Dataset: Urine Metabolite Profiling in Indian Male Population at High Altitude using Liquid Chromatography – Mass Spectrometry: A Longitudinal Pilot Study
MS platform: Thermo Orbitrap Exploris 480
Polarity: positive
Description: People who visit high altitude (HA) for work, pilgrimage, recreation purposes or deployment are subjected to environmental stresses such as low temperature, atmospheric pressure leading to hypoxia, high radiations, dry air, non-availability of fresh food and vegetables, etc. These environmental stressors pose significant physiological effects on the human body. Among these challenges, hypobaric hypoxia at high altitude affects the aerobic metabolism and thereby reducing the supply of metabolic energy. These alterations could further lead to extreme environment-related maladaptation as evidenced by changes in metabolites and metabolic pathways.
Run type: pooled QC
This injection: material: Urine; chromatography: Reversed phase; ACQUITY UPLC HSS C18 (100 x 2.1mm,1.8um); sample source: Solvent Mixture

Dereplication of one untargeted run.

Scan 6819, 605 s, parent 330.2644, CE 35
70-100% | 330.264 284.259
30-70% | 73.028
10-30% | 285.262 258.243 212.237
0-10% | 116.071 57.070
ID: Ion formula C18H36NO4+; adduct and structure open. Likely class: Carboxylic acids and derivatives. Estimated probability 0.96.
Fragment ions: 57.070 = C4H9+; 73.028 = C3H5O2+; 116.071 = C5H10NO2+; 212.237 = C14H30N+; 258.243 = C15H32NO2+; 284.259 = C17H34NO2+; 330.264 = C18H36NO4+ (precursor)

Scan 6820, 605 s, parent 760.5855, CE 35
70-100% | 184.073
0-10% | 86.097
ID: Likely formula C42H82NO8P ([M+H]+, ion C42H83NO8P+). Likely class: Glycerophospholipids. Estimated probability 0.94.
Fragment ions: 86.097 = C5H12N+; 184.073 = C5H15NO4P+

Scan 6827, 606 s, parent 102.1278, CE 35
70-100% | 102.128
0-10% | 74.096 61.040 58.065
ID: Likely formula C6H15N ([M+H]+, ion C6H16N+). Likely class: Organonitrogen compounds. Estimated probability 0.93.
Structure candidates for C6H15N [M+H]+, most likely first: 0.45 Triethylamine, CCN(CC)CC; 0.55 none of these
Fragment ions: 58.065 = C3H8N+; 74.096 = C4H12N+; 102.128 = C6H16N+ (precursor)

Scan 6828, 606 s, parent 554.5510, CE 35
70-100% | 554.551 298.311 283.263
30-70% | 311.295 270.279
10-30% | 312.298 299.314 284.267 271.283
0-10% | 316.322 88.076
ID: Ion formula C35H72NO3+; adduct and structure open. Estimated probability 0.99.
Fragment ions: 270.279 = C17H36NO+; 283.263 = C18H35O2+; 298.311 = C19H40NO+; 311.295 = C20H39O2+; 316.322 = C19H42NO2+; 554.551 = C35H72NO3+ (precursor)

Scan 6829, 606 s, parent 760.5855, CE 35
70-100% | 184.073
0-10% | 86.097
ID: phosphatidylcholine; PC 34:1; C42H82NO8P; [M+H]+. Only the total of carbons and double bonds is known.
Fragment ions: 86.097 = C5H12N+; 184.073 = C5H15NO4P+

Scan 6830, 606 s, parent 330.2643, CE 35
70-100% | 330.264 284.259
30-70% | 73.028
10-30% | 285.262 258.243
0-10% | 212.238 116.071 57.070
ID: Ion formula C18H36NO4+; adduct and structure open. Likely class: Carboxylic acids and derivatives. Estimated probability 0.96.
Fragment ions: 57.070 = C4H9+; 73.028 = C3H5O2+; 116.071 = C5H10NO2+; 212.238 = C14H30N+; 258.243 = C15H32NO2+; 284.259 = C17H34NO2+; 330.264 = C18H36NO4+ (precursor)

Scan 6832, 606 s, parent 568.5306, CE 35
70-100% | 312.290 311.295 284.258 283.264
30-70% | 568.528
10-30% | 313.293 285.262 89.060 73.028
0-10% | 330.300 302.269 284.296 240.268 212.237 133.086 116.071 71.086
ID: Best ion formula, uncertain: C35H70NO4+. Estimated probability 0.77.
Fragment ions: 71.086 = C5H11+; 73.028 = C3H5O2+; 116.071 = C5H10NO2+; 212.237 = C14H30N+; 240.268 = C16H34N+; 283.264 = C18H35O2+; 284.258 = C17H34NO2+; 284.296 = C18H38NO+; 302.269 = C17H36NO3+; 311.295 = C20H39O2+; 312.290 = C19H38NO2+; 330.300 = C19H40NO3+; 568.528 = C35H70NO4+ (precursor)

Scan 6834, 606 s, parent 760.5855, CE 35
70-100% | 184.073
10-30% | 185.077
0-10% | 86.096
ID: Level 3: PC 34:1 | C42H82NO8P | [M+H]+.
Fragment ions: 86.096 = C5H12N+; 184.073 = C5H15NO4P+
